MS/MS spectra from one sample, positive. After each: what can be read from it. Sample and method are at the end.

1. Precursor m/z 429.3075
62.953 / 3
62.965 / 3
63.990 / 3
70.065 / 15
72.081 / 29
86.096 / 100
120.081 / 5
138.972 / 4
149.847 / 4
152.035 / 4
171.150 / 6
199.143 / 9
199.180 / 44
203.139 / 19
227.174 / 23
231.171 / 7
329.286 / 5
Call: Ion C21H41N4O5+, likely [M+H]+ of C21H40N4O5; structure open. (p = 0.95). It comes off at 182 s.
Annotated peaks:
m/z 70.065 C4H8N+
m/z 72.081 C4H10N+
m/z 86.096 C5H12N+
m/z 120.081 C8H10N+
m/z 171.150 C9H19N2O+
m/z 199.143 C10H19N2O2+
m/z 199.180 C11H23N2O+
m/z 203.139 C9H19N2O3+
m/z 231.171 C11H23N2O3+

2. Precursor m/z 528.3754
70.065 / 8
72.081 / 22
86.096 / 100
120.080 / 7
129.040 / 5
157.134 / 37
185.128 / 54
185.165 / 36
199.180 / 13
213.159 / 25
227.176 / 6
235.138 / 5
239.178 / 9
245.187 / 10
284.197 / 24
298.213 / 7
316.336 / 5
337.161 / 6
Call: Ion C26H50N5O6+, likely [M+H]+ of C26H49N5O6; structure open. (p = 0.97). It comes off at 213 s.
Annotated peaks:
m/z 70.065 C4H8N+
m/z 72.081 C4H10N+
m/z 86.096 C5H12N+
m/z 120.080 C8H10N+
m/z 157.134 C8H17N2O+
m/z 185.128 C9H17N2O2+
m/z 185.165 C10H21N2O+
m/z 199.180 C11H23N2O+
m/z 213.159 C11H21N2O2+
m/z 227.176 C12H23N2O2+
m/z 245.187 C12H25N2O3+
m/z 284.197 C14H26N3O3+
m/z 298.213 C15H28N3O3+

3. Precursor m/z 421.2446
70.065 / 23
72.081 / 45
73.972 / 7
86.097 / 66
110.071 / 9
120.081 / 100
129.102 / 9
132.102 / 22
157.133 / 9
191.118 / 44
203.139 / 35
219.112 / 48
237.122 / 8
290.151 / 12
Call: Ion C21H33N4O5+, likely [M+H]+ of C21H32N4O5; structure open. (p = 0.97). It comes off at 177 s.
Annotated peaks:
m/z 70.065 C4H8N+
m/z 72.081 C4H10N+
m/z 86.097 C5H12N+
m/z 110.071 C5H8N3+
m/z 120.081 C8H10N+
m/z 129.102 C6H13N2O+
m/z 132.102 C6H14NO2+
m/z 157.133 C8H17N2O+
m/z 191.118 C11H15N2O+
m/z 203.139 C9H19N2O3+
m/z 219.112 C12H15N2O2+
m/z 290.151 C17H22O4+•

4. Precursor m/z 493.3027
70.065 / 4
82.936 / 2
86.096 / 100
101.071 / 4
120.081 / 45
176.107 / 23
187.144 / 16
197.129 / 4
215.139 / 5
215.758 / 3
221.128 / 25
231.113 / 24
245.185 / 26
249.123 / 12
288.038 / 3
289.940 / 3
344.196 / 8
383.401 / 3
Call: Ion C25H41N4O6+, likely [M+H]+ of C25H40N4O6; structure open. Likely class: Polypeptides. (p = 0.96). It comes off at 217 s.
Annotated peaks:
m/z 86.096 C5H12N+
m/z 101.071 C4H9N2O+
m/z 120.081 C8H10N+
m/z 176.107 C11H14NO+
m/z 187.144 C9H19N2O2+
m/z 215.139 C10H19N2O3+
m/z 221.128 C12H17N2O2+
m/z 231.113 C13H15N2O2+
m/z 245.185 C12H25N2O3+
m/z 249.123 C13H17N2O3+

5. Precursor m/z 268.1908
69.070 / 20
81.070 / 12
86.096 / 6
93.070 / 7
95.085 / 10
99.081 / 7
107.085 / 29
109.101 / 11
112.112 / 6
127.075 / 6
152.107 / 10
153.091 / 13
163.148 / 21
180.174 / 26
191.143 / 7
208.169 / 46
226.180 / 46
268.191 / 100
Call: Ion formula C15H26NO3+; adduct and structure open. (p = 0.99). It comes off at 215 s.
Annotated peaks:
m/z 69.070 C5H9+
m/z 81.070 C6H9+
m/z 86.096 C5H12N+
m/z 93.070 C7H9+
m/z 95.085 C7H11+
m/z 99.081 C6H11O+
m/z 107.085 C8H11+
m/z 109.101 C8H13+
m/z 112.112 C7H14N+
m/z 127.075 C7H11O2+
m/z 152.107 C9H14NO+
m/z 153.091 C9H13O2+
m/z 163.148 C12H19+
m/z 180.174 C12H22N+
m/z 191.143 C13H19O+
m/z 208.169 C13H22NO+
m/z 226.180 C13H24NO2+
m/z 268.191 C15H26NO3+ (precursor)

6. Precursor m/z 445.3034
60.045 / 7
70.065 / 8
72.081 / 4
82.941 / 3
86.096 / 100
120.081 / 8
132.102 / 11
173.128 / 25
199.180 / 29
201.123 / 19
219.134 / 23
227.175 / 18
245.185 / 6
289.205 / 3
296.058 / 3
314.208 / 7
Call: Ion C21H41N4O6+, likely [M+H]+ of C21H40N4O6; structure open. (p = 0.96). It comes off at 198 s.
Annotated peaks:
m/z 60.045 C2H6NO+
m/z 70.065 C4H8N+
m/z 72.081 C4H10N+
m/z 86.096 C5H12N+
m/z 120.081 C8H10N+
m/z 132.102 C6H14NO2+
m/z 173.128 C8H17N2O2+
m/z 199.180 C11H23N2O+
m/z 201.123 C9H17N2O3+
m/z 219.134 C9H19N2O4+
m/z 227.175 C12H23N2O2+
m/z 314.208 C15H28N3O4+

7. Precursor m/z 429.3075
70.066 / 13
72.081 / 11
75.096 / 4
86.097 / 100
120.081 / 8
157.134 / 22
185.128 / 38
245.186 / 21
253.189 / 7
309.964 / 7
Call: Ion C21H41N4O5+, likely [M+H]+ of C21H40N4O5; structure open. (p = 0.97). It comes off at 204 s.
Annotated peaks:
m/z 70.066 C4H8N+
m/z 72.081 C4H10N+
m/z 86.097 C5H12N+
m/z 120.081 C8H10N+
m/z 157.134 C8H17N2O+
m/z 185.128 C9H17N2O2+
m/z 245.186 C12H25N2O3+

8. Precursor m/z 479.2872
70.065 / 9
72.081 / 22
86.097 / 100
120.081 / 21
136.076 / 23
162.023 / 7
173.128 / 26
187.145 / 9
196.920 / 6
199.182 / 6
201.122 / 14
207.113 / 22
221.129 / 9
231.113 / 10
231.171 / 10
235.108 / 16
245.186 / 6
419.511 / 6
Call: Ion C24H39N4O6+, likely [M+H]+ of C24H38N4O6; structure open. Likely class: Polypeptides. (p = 0.94). It comes off at 198 s.
Annotated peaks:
m/z 70.065 C4H8N+
m/z 72.081 C4H10N+
m/z 86.097 C5H12N+
m/z 120.081 C8H10N+
m/z 136.076 C8H10NO+
m/z 173.128 C8H17N2O2+
m/z 187.145 C9H19N2O2+
m/z 207.113 C11H15N2O2+
m/z 221.129 C12H17N2O2+
m/z 231.113 C13H15N2O2+
m/z 231.171 C11H23N2O3+
m/z 235.108 C12H15N2O3+
m/z 245.186 C12H25N2O3+

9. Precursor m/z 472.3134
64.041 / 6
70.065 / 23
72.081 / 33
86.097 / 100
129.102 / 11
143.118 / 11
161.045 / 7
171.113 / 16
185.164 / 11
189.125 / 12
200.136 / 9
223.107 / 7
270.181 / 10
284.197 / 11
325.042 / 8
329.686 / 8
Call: Ion C22H42N5O6+, likely [M+H]+ of C22H41N5O6; structure open. (p = 0.93). It comes off at 177 s.
Annotated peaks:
m/z 70.065 C4H8N+
m/z 72.081 C4H10N+
m/z 86.097 C5H12N+
m/z 129.102 C6H13N2O+
m/z 143.118 C7H15N2O+
m/z 161.045 C7H5N4O+
m/z 171.113 C8H15N2O2+
m/z 185.164 C10H21N2O+
m/z 223.107 C11H15N2O3+
m/z 270.181 C13H24N3O3+
m/z 284.197 C14H26N3O3+

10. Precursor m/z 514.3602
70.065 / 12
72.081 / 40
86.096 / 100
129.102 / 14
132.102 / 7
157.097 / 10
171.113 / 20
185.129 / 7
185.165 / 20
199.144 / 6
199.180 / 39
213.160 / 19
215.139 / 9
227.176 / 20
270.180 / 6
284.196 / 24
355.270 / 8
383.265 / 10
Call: Ion C25H48N5O6+, likely [M+H]+ of C25H47N5O6; structure open. (p = 0.96). It comes off at 203 s.
Annotated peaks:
m/z 70.065 C4H8N+
m/z 72.081 C4H10N+
m/z 86.096 C5H12N+
m/z 129.102 C6H13N2O+
m/z 132.102 C6H14NO2+
m/z 157.097 C7H13N2O2+
m/z 171.113 C8H15N2O2+
m/z 185.129 C9H17N2O2+
m/z 185.165 C10H21N2O+
m/z 199.144 C10H19N2O2+
m/z 199.180 C11H23N2O+
m/z 213.160 C11H21N2O2+
m/z 215.139 C10H19N2O3+
m/z 227.176 C12H23N2O2+
m/z 284.196 C14H26N3O3+
m/z 355.270 C18H35N4O3+
m/z 383.265 C19H35N4O4+

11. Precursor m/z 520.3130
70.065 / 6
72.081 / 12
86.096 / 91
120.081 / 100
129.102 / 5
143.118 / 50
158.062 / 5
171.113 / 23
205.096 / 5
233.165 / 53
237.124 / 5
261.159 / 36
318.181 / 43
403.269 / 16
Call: Ion C26H42N5O6+, likely [M+H]+ of C26H41N5O6; structure open. (p = 0.98). It comes off at 204 s.
Annotated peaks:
m/z 70.065 C4H8N+
m/z 72.081 C4H10N+
m/z 86.096 C5H12N+
m/z 120.081 C8H10N+
m/z 129.102 C6H13N2O+
m/z 143.118 C7H15N2O+
m/z 171.113 C8H15N2O2+
m/z 233.165 C14H21N2O+
m/z 237.124 C12H17N2O3+
m/z 261.159 C15H21N2O2+
m/z 318.181 C17H24N3O3+
m/z 403.269 C22H35N4O3+

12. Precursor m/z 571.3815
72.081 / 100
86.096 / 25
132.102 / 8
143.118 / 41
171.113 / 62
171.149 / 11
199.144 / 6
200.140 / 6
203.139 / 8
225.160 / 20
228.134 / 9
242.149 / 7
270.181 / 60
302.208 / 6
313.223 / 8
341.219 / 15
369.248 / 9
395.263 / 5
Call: Ion C27H51N6O7+, likely [M+H]+ of C27H50N6O7; structure open. (p = 0.96). It comes off at 211 s.
Annotated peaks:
m/z 72.081 C4H10N+
m/z 86.096 C5H12N+
m/z 132.102 C6H14NO2+
m/z 143.118 C7H15N2O+
m/z 171.113 C8H15N2O2+
m/z 171.149 C9H19N2O+
m/z 199.144 C10H19N2O2+
m/z 200.140 C9H18N3O2+
m/z 203.139 C9H19N2O3+
m/z 225.160 C12H21N2O2+
m/z 228.134 C10H18N3O3+
m/z 242.149 C11H20N3O3+
m/z 270.181 C13H24N3O3+
m/z 302.208 C14H28N3O4+
m/z 313.223 C15H29N4O3+
m/z 341.219 C16H29N4O4+

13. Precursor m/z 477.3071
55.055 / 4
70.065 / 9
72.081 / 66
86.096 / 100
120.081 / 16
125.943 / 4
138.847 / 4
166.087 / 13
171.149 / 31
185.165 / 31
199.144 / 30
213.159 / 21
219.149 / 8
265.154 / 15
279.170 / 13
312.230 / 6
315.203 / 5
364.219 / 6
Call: Ion C25H41N4O5+, likely [M+H]+ of C25H40N4O5; structure open. (p = 0.98). It comes off at 205 s.
Annotated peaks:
m/z 70.065 C4H8N+
m/z 72.081 C4H10N+
m/z 86.096 C5H12N+
m/z 120.081 C8H10N+
m/z 166.087 C9H12NO2+
m/z 171.149 C9H19N2O+
m/z 185.165 C10H21N2O+
m/z 199.144 C10H19N2O2+
m/z 213.159 C11H21N2O2+
m/z 219.149 C13H19N2O+
m/z 265.154 C14H21N2O3+
m/z 279.170 C15H23N2O3+
m/z 315.203 C14H27N4O4+
Possible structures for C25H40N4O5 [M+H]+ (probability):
CC(C)CC(NC(=O)C(NC(=O)C(N)C(C)C)C(C)C)C(=O)NC(Cc1ccccc1)C(=O)O (in silico) (17%)
something else (83%)

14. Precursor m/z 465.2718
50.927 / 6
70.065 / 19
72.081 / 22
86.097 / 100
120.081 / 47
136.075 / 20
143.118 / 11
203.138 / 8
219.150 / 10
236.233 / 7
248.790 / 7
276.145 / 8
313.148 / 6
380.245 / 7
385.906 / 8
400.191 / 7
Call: Ion C23H37N4O6+, likely [M+H]+ of C23H36N4O6; structure open. Likely class: Polypeptides. (p = 0.92). It comes off at 173 s.
Annotated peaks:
m/z 70.065 C4H8N+
m/z 72.081 C4H10N+
m/z 86.097 C5H12N+
m/z 120.081 C8H10N+
m/z 136.075 C8H10NO+
m/z 143.118 C7H15N2O+
m/z 203.138 C9H19N2O3+
m/z 219.150 C13H19N2O+

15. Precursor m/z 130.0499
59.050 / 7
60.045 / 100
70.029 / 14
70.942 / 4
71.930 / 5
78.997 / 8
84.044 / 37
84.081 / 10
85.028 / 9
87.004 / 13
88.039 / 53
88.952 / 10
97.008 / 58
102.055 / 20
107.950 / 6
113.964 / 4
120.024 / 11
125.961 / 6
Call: Ion formula C5H8NO3+; adduct and structure open. Likely class: Carboxylic acids and derivatives. May be an in-source fragment. (p = 1.00). It comes off at 185 s.
Annotated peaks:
m/z 59.050 C3H7O+
m/z 60.045 C2H6NO+
m/z 70.029 C3H4NO+
m/z 84.044 C4H6NO+
m/z 85.028 C4H5O2+
m/z 88.039 C3H6NO2+
m/z 102.055 C4H8NO2+

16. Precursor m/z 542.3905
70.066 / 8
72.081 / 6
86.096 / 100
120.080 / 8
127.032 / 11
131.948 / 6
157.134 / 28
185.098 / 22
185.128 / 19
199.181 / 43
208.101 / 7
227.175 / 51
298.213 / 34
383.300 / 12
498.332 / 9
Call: Ion C27H52N5O6+, likely [M+H]+ of C27H51N5O6; structure open. (p = 0.97). It comes off at 221 s.
Annotated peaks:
m/z 70.066 C4H8N+
m/z 72.081 C4H10N+
m/z 86.096 C5H12N+
m/z 120.080 C8H10N+
m/z 157.134 C8H17N2O+
m/z 185.128 C9H17N2O2+
m/z 199.181 C11H23N2O+
m/z 227.175 C12H23N2O2+
m/z 298.213 C15H28N3O3+

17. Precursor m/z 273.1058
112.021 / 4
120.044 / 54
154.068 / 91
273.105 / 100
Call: Ion C15H17N2OS+, likely [M+H]+ of C15H16N2OS; structure open. (p = 0.91). It comes off at 204 s.
Annotated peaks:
m/z 112.021 C5H6NS+
m/z 120.044 C7H6NO+
m/z 154.068 C8H12NS+
m/z 273.105 C15H17N2OS+ (precursor)
Possible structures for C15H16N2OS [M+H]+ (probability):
Nc1ccccc1C(=O)N1CCCCc2sccc21 (16%)
(2-aminophenyl)-(2-thiophen-3-ylpyrrolidin-1-yl)methanone, Nc1ccccc1C(=O)N1CCCC1c1ccsc1 (9%)
(2-aminophenyl)-(2-thiophen-2-ylpyrrolidin-1-yl)methanone, Nc1ccccc1C(=O)N1CCCC1c1cccs1 (3%)
something else (72%)

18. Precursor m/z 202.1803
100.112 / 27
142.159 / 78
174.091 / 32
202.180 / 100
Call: Ion C11H24NO2+, likely [M+H]+ of C11H23NO2; structure open. Likely class: Carboxylic acids and derivatives. (p = 0.90). It comes off at 127 s.
Annotated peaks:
m/z 100.112 C6H14N+
m/z 142.159 C9H20N+
m/z 202.180 C11H24NO2+ (precursor)

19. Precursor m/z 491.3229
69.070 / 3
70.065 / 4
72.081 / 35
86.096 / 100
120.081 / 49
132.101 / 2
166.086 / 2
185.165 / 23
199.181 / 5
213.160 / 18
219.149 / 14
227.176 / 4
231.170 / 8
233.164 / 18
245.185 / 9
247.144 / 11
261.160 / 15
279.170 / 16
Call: Ion C26H43N4O5+, likely [M+H]+ of C26H42N4O5; structure open. Likely class: Polypeptides. (p = 0.99). It comes off at 220 s.
Annotated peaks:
m/z 70.065 C4H8N+
m/z 72.081 C4H10N+
m/z 86.096 C5H12N+
m/z 120.081 C8H10N+
m/z 185.165 C10H21N2O+
m/z 199.181 C11H23N2O+
m/z 213.160 C11H21N2O2+
m/z 219.149 C13H19N2O+
m/z 227.176 C12H23N2O2+
m/z 231.170 C11H23N2O3+
m/z 233.164 C14H21N2O+
m/z 245.185 C12H25N2O3+
m/z 247.144 C14H19N2O2+
m/z 261.160 C15H21N2O2+
m/z 279.170 C15H23N2O3+

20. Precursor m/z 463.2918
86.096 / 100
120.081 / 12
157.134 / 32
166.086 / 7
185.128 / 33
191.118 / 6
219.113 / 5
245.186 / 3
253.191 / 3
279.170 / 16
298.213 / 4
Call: Ion C24H39N4O5+, likely [M+H]+ of C24H38N4O5; structure open. Likely class: Polypeptides. (p = 0.98). It comes off at 218 s.
Annotated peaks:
m/z 86.096 C5H12N+
m/z 120.081 C8H10N+
m/z 157.134 C8H17N2O+
m/z 166.086 C9H12NO2+
m/z 185.128 C9H17N2O2+
m/z 191.118 C11H15N2O+
m/z 219.113 C12H15N2O2+
m/z 279.170 C15H23N2O3+

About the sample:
Source given for the study: environmental samples
Instrument: Q Exactive
Preparation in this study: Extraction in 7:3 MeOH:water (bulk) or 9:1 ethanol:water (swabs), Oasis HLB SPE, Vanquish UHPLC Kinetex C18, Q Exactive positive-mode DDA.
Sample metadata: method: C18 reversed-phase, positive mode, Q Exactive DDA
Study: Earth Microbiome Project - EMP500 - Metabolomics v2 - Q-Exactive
